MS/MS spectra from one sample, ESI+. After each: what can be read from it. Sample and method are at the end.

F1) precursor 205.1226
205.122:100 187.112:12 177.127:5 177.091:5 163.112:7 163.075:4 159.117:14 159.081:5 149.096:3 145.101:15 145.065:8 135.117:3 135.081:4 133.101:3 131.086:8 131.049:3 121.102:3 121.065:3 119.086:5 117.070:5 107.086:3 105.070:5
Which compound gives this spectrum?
Composition C13H17O2+; not identified further. Retention 448 s.
Peak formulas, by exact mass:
  105.070 C8H9+
  107.086 C8H11+ (loss of C5H6O2)
  117.070 C9H9+ (loss of C4H8O2)
  119.086 C9H11+ (loss of C4H6O2)
  121.065 C8H9O+ (loss of C5H8O)
  131.049 C9H7O+ (loss of C4H10O)
  131.086 C10H11+ (loss of C3H6O2)
  135.081 C9H11O+ (loss of C4H6O)
  135.117 C10H15+ (loss of C3H2O2)
  145.065 C10H9O+ (loss of C3H8O)
  145.101 C11H13+ (loss of C2H4O2)
  149.096 C10H13O+ (loss of C3H4O)
  159.081 C11H11O+ (loss of C2H6O)
  159.117 C12H15+ (loss of CH2O2)
  163.075 C10H11O2+ (loss of C3H6)
  163.112 C11H15O+ (loss of C2H2O)
  177.091 C11H13O2+ (loss of C2H4)
  177.127 C12H17O+ (loss of CO)
  187.112 C13H15O+ (loss of H2O)
  205.122 C13H17O2+ precursor

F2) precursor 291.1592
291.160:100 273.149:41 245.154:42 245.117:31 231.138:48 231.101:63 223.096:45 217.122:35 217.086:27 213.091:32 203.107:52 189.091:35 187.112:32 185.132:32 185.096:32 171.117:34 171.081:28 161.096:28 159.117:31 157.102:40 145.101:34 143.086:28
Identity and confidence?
Composition C17H23O4+; not identified further. Retention 451 s.
Peak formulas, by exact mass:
  143.086 C11H11+
  145.101 C11H13+
  157.102 C12H13+
  159.117 C12H15+
  161.096 C11H13O+
  171.081 C12H11O+
  171.117 C13H15+
  185.096 C13H13O+
  185.132 C14H17+
  187.112 C13H15O+
  189.091 C12H13O2+
  203.107 C13H15O2+ (loss of C4H8O2)
  213.091 C14H13O2+ (loss of C3H10O2)
  217.086 C13H13O3+ (loss of C4H10O)
  217.122 C14H17O2+ (loss of C3H6O2)
  223.096 C12H15O4+ (loss of C5H8)
  231.101 C14H15O3+ (loss of C3H8O)
  231.138 C15H19O2+ (loss of C2H4O2)
  245.117 C15H17O3+ (loss of C2H6O)
  245.154 C16H21O2+ (loss of CH2O2)
  273.149 C17H21O3+ (loss of H2O)
  291.160 C17H23O4+ precursor

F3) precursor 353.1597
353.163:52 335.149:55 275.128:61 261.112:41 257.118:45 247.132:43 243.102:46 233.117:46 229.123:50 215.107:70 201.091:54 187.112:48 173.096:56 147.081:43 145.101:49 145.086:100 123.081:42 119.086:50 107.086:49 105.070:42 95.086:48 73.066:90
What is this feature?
Likely formula C18H24O7 ([M+H]+, ion C18H25O7+). Retention 452 s.
Peak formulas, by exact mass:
  73.066 C4H9O+
  95.086 C7H11+
  105.070 C8H9+
  107.086 C8H11+
  119.086 C9H11+
  145.086 C7H13O3+
  145.101 C11H13+
  147.081 C10H11O+
  173.096 C12H13O+
  187.112 C13H15O+
  201.091 C13H13O2+
  215.107 C14H15O2+
  229.123 C15H17O2+
  243.102 C15H15O3+
  257.118 C16H17O3+ (loss of C2H8O4)
  261.112 C15H17O4+ (loss of C3H8O3)
  275.128 C16H19O4+ (loss of C2H6O3)
  335.149 C18H23O6+ (loss of H2O)
  353.163 C18H25O7+ precursor

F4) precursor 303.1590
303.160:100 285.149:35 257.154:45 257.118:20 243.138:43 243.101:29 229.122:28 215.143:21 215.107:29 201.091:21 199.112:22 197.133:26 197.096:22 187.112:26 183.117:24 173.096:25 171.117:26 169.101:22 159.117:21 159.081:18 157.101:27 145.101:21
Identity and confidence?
Composition C18H23O4+; not identified further. Retention 454 s.
Peak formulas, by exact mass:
  145.101 C11H13+
  157.101 C12H13+
  159.081 C11H11O+
  159.117 C12H15+
  169.101 C13H13+
  171.117 C13H15+
  173.096 C12H13O+
  183.117 C14H15+
  187.112 C13H15O+
  197.096 C14H13O+
  197.133 C15H17+
  199.112 C14H15O+
  201.091 C13H13O2+
  215.107 C14H15O2+ (loss of C4H8O2)
  215.143 C15H19O+ (loss of C3H4O3)
  229.122 C15H17O2+ (loss of C3H6O2)
  243.138 C16H19O2+ (loss of C2H4O2)
  257.118 C16H17O3+ (loss of C2H6O)
  257.154 C17H21O2+ (loss of CH2O2)
  285.149 C18H21O3+ (loss of H2O)
  303.160 C18H23O4+ precursor

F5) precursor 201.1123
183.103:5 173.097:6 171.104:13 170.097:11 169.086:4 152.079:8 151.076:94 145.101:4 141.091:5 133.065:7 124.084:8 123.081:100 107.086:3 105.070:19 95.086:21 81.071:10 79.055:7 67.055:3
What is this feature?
Composition C10H17O4+; not identified further. Retention 454 s.
Peak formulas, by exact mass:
  79.055 C6H7+
  81.071 C6H9+
  95.086 C7H11+
  105.070 C8H9+ (loss of C2H8O4)
  133.065 C9H9O+ (loss of CH8O3)
  141.091 C8H13O2+ (loss of C2H4O2)
  151.076 C9H11O2+ (loss of CH6O2)
  169.086 C9H13O3+ (loss of CH4O)
  183.103 C10H15O3+ (loss of H2O)

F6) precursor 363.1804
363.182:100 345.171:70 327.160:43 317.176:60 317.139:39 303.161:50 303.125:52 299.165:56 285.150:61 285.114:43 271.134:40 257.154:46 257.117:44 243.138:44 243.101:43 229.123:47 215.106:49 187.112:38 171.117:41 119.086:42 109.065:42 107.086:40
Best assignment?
Likely formula C20H26O6 ([M+H]+, ion C20H27O6+). Retention 454 s.
Peak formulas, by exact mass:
  107.086 C8H11+
  109.065 C7H9O+
  119.086 C9H11+
  171.117 C13H15+
  187.112 C13H15O+
  215.106 C14H15O2+
  229.123 C15H17O2+
  243.101 C15H15O3+
  243.138 C16H19O2+
  257.117 C16H17O3+
  257.154 C17H21O2+
  271.134 C17H19O3+ (loss of C3H8O3)
  285.114 C17H17O4+ (loss of C3H10O2)
  285.150 C18H21O3+ (loss of C2H6O3)
  299.165 C19H23O3+ (loss of CH2O2 + H2O)
  303.125 C17H19O5+ (loss of C3H8O)
  303.161 C18H23O4+ (loss of C2H4O2)
  317.139 C18H21O5+ (loss of C2H6O)
  317.176 C19H25O4+ (loss of CH2O2)
  327.160 C20H23O4+ (loss of 2 H2O)
  345.171 C20H25O5+ (loss of H2O)
  363.182 C20H27O6+ precursor

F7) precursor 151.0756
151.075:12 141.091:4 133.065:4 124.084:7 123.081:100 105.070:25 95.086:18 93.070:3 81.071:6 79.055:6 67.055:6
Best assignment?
Composition C9H11O2+; not identified further. Retention 454 s.
Peak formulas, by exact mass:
  67.055 C5H7+ (loss of C4H4O2)
  79.055 C6H7+ (loss of C3H4O2)
  81.071 C6H9+ (loss of C3H2O2)
  95.086 C7H11+ (loss of C2O2)
  105.070 C8H9+ (loss of CH2O2)
  151.075 C9H11O2+ precursor

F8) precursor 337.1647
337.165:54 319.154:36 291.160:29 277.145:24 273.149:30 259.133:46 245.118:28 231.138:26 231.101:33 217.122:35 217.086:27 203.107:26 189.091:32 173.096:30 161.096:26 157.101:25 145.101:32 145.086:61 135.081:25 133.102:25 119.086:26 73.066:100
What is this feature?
Likely formula C18H24O6 ([M+H]+, ion C18H25O6+). Retention 455 s.
Peak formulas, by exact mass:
  73.066 C4H9O+
  119.086 C9H11+
  135.081 C9H11O+
  145.086 C7H13O3+
  145.101 C11H13+
  157.101 C12H13+
  161.096 C11H13O+
  173.096 C12H13O+
  189.091 C12H13O2+
  203.107 C13H15O2+
  217.086 C13H13O3+
  217.122 C14H17O2+
  231.101 C14H15O3+
  231.138 C15H19O2+
  245.118 C15H17O3+ (loss of C3H8O3)
  259.133 C16H19O3+ (loss of C2H6O3)
  273.149 C17H21O3+ (loss of CH2O2 + H2O)
  277.145 C16H21O4+ (loss of C2H4O2)
  291.160 C17H23O4+ (loss of CH2O2)
  319.154 C18H23O5+ (loss of H2O)
  337.165 C18H25O6+ precursor

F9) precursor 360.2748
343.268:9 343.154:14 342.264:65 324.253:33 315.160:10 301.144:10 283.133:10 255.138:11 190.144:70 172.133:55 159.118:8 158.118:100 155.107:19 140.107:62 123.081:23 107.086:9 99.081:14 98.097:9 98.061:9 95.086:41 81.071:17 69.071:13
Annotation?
Likely formula C19H37NO5 ([M+H]+, ion C19H38NO5+). Retention 455 s.
Peak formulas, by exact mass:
  69.071 C5H9+
  81.071 C6H9+
  95.086 C7H11+
  98.061 C5H8NO+
  98.097 C6H12N+
  99.081 C6H11O+
  107.086 C8H11+
  140.107 C8H14NO+
  155.107 C9H15O2+
  158.118 C8H16NO2+
  172.133 C9H18NO2+
  190.144 C9H20NO3+
  324.253 C19H34NO3+ (loss of 2 H2O)
  342.264 C19H36NO4+ (loss of H2O)

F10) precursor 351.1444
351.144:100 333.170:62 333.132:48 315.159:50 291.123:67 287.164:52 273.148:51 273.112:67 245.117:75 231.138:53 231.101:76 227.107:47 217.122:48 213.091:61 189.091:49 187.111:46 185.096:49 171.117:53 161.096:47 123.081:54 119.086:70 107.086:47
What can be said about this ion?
Composition C18H23O7+; not identified further. Retention 456 s.
Peak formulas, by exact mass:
  107.086 C8H11+
  119.086 C9H11+
  161.096 C11H13O+
  171.117 C13H15+
  185.096 C13H13O+
  187.111 C13H15O+
  189.091 C12H13O2+
  213.091 C14H13O2+
  217.122 C14H17O2+
  227.107 C15H15O2+
  231.101 C14H15O3+
  231.138 C15H19O2+
  273.112 C16H17O4+ (loss of C2H6O3)
  291.123 C16H19O5+ (loss of C2H4O2)
  351.144 C18H23O7+ precursor

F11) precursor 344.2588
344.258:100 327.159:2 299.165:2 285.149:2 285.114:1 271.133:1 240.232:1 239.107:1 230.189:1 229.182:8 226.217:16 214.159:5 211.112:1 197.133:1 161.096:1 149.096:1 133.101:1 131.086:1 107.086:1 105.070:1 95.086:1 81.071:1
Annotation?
Composition C22H34NO2+; not identified further. Retention 456 s.
Peak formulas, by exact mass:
  81.071 C6H9+
  95.086 C7H11+
  105.070 C8H9+
  107.086 C8H11+
  131.086 C10H11+
  149.096 C10H13O+
  161.096 C11H13O+
  197.133 C15H17+
  214.159 C15H20N+
  226.217 C14H28NO+
  229.182 C16H23N+•
  240.232 C15H30NO+
  344.258 C22H34NO2+ precursor

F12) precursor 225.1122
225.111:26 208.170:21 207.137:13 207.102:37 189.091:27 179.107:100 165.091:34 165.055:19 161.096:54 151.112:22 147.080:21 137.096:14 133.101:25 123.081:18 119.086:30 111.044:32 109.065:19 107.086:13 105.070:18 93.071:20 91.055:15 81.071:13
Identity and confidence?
Likely formula C12H16O4 ([M+H]+, ion C12H17O4+). Retention 458 s.
Peak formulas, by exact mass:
  81.071 C6H9+
  91.055 C7H7+
  93.071 C7H9+
  105.070 C8H9+
  107.086 C8H11+
  109.065 C7H9O+
  111.044 C6H7O2+
  119.086 C9H11+
  137.096 C9H13O+ (loss of C3H4O3)
  147.080 C10H11O+ (loss of C2H6O3)
  151.112 C10H15O+ (loss of C2H2O3)
  161.096 C11H13O+ (loss of CH2O2 + H2O)
  165.055 C9H9O3+ (loss of C3H8O)
  165.091 C10H13O2+ (loss of C2H4O2)
  179.107 C11H15O2+ (loss of CH2O2)
  189.091 C12H13O2+ (loss of 2 H2O)
  207.102 C12H15O3+ (loss of H2O)
  225.111 C12H17O4+ precursor

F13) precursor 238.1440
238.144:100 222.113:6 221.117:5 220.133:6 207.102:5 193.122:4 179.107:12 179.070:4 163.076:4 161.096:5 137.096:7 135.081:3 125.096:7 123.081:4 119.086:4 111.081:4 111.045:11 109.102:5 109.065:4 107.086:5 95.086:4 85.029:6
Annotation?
Composition C13H20NO3+; not identified further. Retention 461 s.
Peak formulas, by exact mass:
  85.029 C4H5O2+
  95.086 C7H11+
  107.086 C8H11+
  109.065 C7H9O+
  109.102 C8H13+
  111.045 C6H7O2+
  111.081 C7H11O+
  119.086 C9H11+
  125.096 C8H13O+
  135.081 C9H11O+
  137.096 C9H13O+
  161.096 C11H13O+ (loss of C2H7NO2)
  163.076 C10H11O2+ (loss of C3H9NO)
  179.070 C10H11O3+ (loss of C3H9N)
  179.107 C11H15O2+ (loss of C2H5NO)
  193.122 C12H17O2+ (loss of CH3NO)
  207.102 C12H15O3+ (loss of CH5N)
  220.133 C13H18NO2+ (loss of H2O)
  221.117 C13H17O3+ (loss of NH3)
  222.113 C12H16NO3+ (loss of CH4)
  238.144 C13H20NO3+ precursor

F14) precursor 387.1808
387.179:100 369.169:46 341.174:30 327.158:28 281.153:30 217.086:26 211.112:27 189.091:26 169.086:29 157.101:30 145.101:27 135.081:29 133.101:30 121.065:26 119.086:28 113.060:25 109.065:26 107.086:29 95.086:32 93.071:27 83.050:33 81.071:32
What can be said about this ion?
Composition C22H27O6+; not identified further. Retention 463 s.
Peak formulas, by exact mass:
  81.071 C6H9+
  83.050 C5H7O+
  93.071 C7H9+
  95.086 C7H11+
  107.086 C8H11+
  109.065 C7H9O+
  113.060 C6H9O2+
  119.086 C9H11+
  121.065 C8H9O+
  135.081 C9H11O+
  145.101 C11H13+
  157.101 C12H13+
  169.086 C9H13O3+
  189.091 C12H13O2+
  211.112 C15H15O+
  217.086 C13H13O3+
  281.153 C19H21O2+
  327.158 C20H23O4+ (loss of C2H4O2)
  341.174 C21H25O4+ (loss of CH2O2)
  369.169 C22H25O5+ (loss of H2O)
  387.179 C22H27O6+ precursor

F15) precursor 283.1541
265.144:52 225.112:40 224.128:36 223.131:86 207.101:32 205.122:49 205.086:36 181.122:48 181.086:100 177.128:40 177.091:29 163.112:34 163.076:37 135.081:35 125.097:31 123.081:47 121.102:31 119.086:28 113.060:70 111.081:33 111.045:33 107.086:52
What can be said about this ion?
Likely formula C15H22O5 ([M+H]+, ion C15H23O5+). Retention 464 s.
Peak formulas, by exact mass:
  107.086 C8H11+
  111.045 C6H7O2+
  111.081 C7H11O+
  113.060 C6H9O2+
  119.086 C9H11+
  125.097 C8H13O+
  135.081 C9H11O+
  163.076 C10H11O2+
  163.112 C11H15O+
  177.091 C11H13O2+
  177.128 C12H17O+
  181.086 C10H13O3+
  181.122 C11H17O2+
  205.086 C12H13O3+ (loss of C3H10O2)
  205.122 C13H17O2+ (loss of C2H6O3)
  207.101 C12H15O3+ (loss of C3H8O2)
  265.144 C15H21O4+ (loss of H2O)

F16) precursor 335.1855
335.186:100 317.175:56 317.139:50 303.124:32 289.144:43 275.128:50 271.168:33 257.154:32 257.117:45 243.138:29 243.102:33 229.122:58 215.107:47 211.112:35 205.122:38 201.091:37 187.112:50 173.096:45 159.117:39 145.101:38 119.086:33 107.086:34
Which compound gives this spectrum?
Composition C19H27O5+; not identified further. Retention 465 s.
Peak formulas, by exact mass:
  107.086 C8H11+
  119.086 C9H11+
  145.101 C11H13+
  159.117 C12H15+
  173.096 C12H13O+
  187.112 C13H15O+
  201.091 C13H13O2+
  205.122 C13H17O2+
  215.107 C14H15O2+
  229.122 C15H17O2+
  243.138 C16H19O2+ (loss of C3H8O3)
  257.117 C16H17O3+ (loss of C3H10O2)
  257.154 C17H21O2+ (loss of C2H6O3)
  275.128 C16H19O4+ (loss of C3H8O)
  289.144 C17H21O4+ (loss of C2H6O)
  317.175 C19H25O4+ (loss of H2O)
  335.186 C19H27O5+ precursor

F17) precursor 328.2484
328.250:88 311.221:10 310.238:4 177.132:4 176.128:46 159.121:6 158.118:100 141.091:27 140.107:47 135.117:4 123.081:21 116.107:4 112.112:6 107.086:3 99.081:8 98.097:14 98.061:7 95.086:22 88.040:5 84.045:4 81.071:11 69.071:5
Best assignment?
Level 3: C18H33NO4 | [M+H]+ | CC(C)CC1NC(=O)CCCCCCCC(C)OC(=O)CC1O or isomer. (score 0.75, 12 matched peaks). Retention 467 s.
Peak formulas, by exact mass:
  107.086 C8H11+
  112.112 C7H14N+
  116.107 C6H14NO+
  135.117 C10H15+
  140.107 C8H14NO+
  158.118 C8H16NO2+
  176.128 C8H18NO3+
  310.238 C18H32NO3+ (loss of H2O)
  328.250 C18H34NO4+ precursor

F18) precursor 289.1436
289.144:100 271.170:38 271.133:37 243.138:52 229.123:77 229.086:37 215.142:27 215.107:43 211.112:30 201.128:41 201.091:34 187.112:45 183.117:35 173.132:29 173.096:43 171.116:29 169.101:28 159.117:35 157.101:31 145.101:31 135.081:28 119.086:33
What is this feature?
Composition C17H21O4+; not identified further. Retention 468 s.
Peak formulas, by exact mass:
  119.086 C9H11+
  135.081 C9H11O+
  145.101 C11H13+
  157.101 C12H13+
  159.117 C12H15+
  169.101 C13H13+
  173.096 C12H13O+
  173.132 C13H17+
  183.117 C14H15+
  187.112 C13H15O+
  201.091 C13H13O2+ (loss of C4H8O2)
  201.128 C14H17O+ (loss of C3H4O3)
  211.112 C15H15O+ (loss of C2H6O3)
  215.107 C14H15O2+ (loss of C3H6O2)
  229.086 C14H13O3+ (loss of C3H8O)
  229.123 C15H17O2+ (loss of C2H4O2)
  243.138 C16H19O2+ (loss of CH2O2)
  271.133 C17H19O3+ (loss of H2O)
  289.144 C17H21O4+ precursor

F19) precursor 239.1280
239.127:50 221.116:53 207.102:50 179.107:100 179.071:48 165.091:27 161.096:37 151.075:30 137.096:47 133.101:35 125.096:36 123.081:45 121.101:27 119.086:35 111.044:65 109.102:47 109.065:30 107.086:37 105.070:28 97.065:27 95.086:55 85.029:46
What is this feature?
Composition C13H19O4+; not identified further. Retention 468 s.
Peak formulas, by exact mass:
  85.029 C4H5O2+
  95.086 C7H11+
  97.065 C6H9O+
  105.070 C8H9+
  107.086 C8H11+
  109.065 C7H9O+
  109.102 C8H13+
  111.044 C6H7O2+
  119.086 C9H11+
  125.096 C8H13O+
  137.096 C9H13O+
  151.075 C9H11O2+ (loss of C4H8O2)
  161.096 C11H13O+ (loss of C2H6O3)
  165.091 C10H13O2+ (loss of C3H6O2)
  179.071 C10H11O3+ (loss of C3H8O)
  179.107 C11H15O2+ (loss of C2H4O2)
  207.102 C12H15O3+ (loss of CH4O)
  239.127 C13H19O4+ precursor

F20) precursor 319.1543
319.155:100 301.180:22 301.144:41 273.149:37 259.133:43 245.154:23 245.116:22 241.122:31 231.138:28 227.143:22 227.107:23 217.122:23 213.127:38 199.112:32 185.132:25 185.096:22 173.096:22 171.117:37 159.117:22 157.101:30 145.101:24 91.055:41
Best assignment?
Composition C18H23O5+; not identified further. Retention 469 s.
Peak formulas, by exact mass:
  91.055 C7H7+
  145.101 C11H13+
  157.101 C12H13+
  159.117 C12H15+
  171.117 C13H15+
  173.096 C12H13O+
  185.096 C13H13O+
  185.132 C14H17+
  199.112 C14H15O+
  213.127 C15H17O+
  227.107 C15H15O2+ (loss of C3H8O3)
  227.143 C16H19O+ (loss of C2H4O4)
  231.138 C15H19O2+ (loss of C3H4O3)
  241.122 C16H17O2+ (loss of C2H6O3)
  245.154 C16H21O2+ (loss of C2H2O3)
  259.133 C16H19O3+ (loss of C2H4O2)
  273.149 C17H21O3+ (loss of CH2O2)
  301.144 C18H21O4+ (loss of H2O)
  319.155 C18H23O5+ precursor

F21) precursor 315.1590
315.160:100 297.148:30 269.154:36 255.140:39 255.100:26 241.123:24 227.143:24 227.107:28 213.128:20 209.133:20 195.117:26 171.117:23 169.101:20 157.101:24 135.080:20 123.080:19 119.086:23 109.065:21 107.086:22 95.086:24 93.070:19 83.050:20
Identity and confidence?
Composition C19H23O4+; not identified further. Retention 470 s.
Peak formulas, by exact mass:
  83.050 C5H7O+
  93.070 C7H9+
  95.086 C7H11+
  107.086 C8H11+
  109.065 C7H9O+
  119.086 C9H11+
  135.080 C9H11O+
  169.101 C13H13+
  171.117 C13H15+
  195.117 C15H15+
  209.133 C16H17+
  213.128 C15H17O+
  227.107 C15H15O2+ (loss of C4H8O2)
  227.143 C16H19O+ (loss of C3H4O3)
  241.123 C16H17O2+ (loss of C3H6O2)
  255.140 C17H19O2+ (loss of C2H4O2)
  269.154 C18H21O2+ (loss of CH2O2)
  297.148 C19H21O3+ (loss of H2O)
  315.160 C19H23O4+ precursor

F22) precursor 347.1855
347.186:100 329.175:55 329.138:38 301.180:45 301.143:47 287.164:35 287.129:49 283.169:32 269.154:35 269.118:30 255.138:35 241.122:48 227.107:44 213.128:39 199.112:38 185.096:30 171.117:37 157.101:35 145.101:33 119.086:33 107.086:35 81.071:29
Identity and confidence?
Composition C20H27O5+; not identified further. Retention 470 s.
Peak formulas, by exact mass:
  81.071 C6H9+
  107.086 C8H11+
  119.086 C9H11+
  145.101 C11H13+
  157.101 C12H13+
  171.117 C13H15+
  185.096 C13H13O+
  199.112 C14H15O+
  213.128 C15H17O+
  227.107 C15H15O2+
  241.122 C16H17O2+
  255.138 C17H19O2+ (loss of C3H8O3)
  269.118 C17H17O3+ (loss of C3H10O2)
  269.154 C18H21O2+ (loss of C2H6O3)
  283.169 C19H23O2+ (loss of CH2O2 + H2O)
  287.129 C17H19O4+ (loss of C3H8O)
  287.164 C18H23O3+ (loss of C2H4O2)
  301.143 C18H21O4+ (loss of C2H6O)
  301.180 C19H25O3+ (loss of CH2O2)
  329.175 C20H25O4+ (loss of H2O)
  347.186 C20H27O5+ precursor

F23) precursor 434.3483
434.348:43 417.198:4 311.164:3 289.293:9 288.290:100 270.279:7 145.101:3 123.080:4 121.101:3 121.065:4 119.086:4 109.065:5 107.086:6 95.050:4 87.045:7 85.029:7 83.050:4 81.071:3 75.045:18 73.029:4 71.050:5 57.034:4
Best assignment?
Composition C23H48NO6+; not identified further. Retention 471 s.
Peak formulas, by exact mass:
  71.050 C4H7O+
  73.029 C3H5O2+
  75.045 C3H7O2+
  85.029 C4H5O2+
  87.045 C4H7O2+
  107.086 C8H11+
  109.065 C7H9O+
  270.279 C17H36NO+
  288.290 C17H38NO2+
  434.348 C23H48NO6+ precursor

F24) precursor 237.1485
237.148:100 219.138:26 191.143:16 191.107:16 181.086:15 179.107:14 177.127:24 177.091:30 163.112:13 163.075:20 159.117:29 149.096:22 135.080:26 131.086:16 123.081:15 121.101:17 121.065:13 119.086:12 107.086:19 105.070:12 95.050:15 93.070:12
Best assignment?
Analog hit: Walleminone | C=C1CC(O)C(O)C(C)C(=O)CC2C1CC2(C)C | [M+H-H2O]+ | delta +1.9793 | +O -CH2. That gives C14H21O3+. The formula is firmer than the structure. Retention 471 s.
Peak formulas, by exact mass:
  93.070 C7H9+
  95.050 C6H7O+
  105.070 C8H9+
  107.086 C8H11+
  119.086 C9H11+
  121.065 C8H9O+
  131.086 C10H11+
  135.080 C9H11O+
  149.096 C10H13O+ (loss of C4H8O2)
  159.117 C12H15+ (loss of C2H6O3)
  163.075 C10H11O2+ (loss of C4H10O)
  163.112 C11H15O+ (loss of C3H6O2)
  177.091 C11H13O2+ (loss of C3H8O)
  177.127 C12H17O+ (loss of C2H4O2)
  179.107 C11H15O2+ (loss of C3H6O)
  181.086 C10H13O3+ (loss of C4H8)
  191.143 C13H19O+ (loss of CH2O2)
  219.138 C14H19O2+ (loss of H2O)
  237.148 C14H21O3+ precursor

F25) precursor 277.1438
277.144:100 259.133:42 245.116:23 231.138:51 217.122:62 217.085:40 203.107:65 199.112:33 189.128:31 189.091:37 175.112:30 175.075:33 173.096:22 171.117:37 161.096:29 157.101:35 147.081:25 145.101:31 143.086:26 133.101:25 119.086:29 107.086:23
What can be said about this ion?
Composition C16H21O4+; not identified further. Retention 472 s.
Peak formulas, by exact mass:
  107.086 C8H11+
  119.086 C9H11+
  143.086 C11H11+
  145.101 C11H13+
  147.081 C10H11O+
  157.101 C12H13+
  161.096 C11H13O+
  171.117 C13H15+
  173.096 C12H13O+
  175.075 C11H11O2+
  175.112 C12H15O+
  189.091 C12H13O2+ (loss of C4H8O2)
  189.128 C13H17O+ (loss of C3H4O3)
  199.112 C14H15O+ (loss of C2H6O3)
  203.107 C13H15O2+ (loss of C3H6O2)
  217.122 C14H17O2+ (loss of C2H4O2)
  231.138 C15H19O2+ (loss of CH2O2)
  259.133 C16H19O3+ (loss of H2O)
  277.144 C16H21O4+ precursor

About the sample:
Listed for the study as a whole: Synechococcus, environmental samples
MS platform: Q Exactive
Material: marine DOM
Method: Pos mode, MS2
Data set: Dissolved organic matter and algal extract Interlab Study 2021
Keywords: Marine water, Phytoplankton
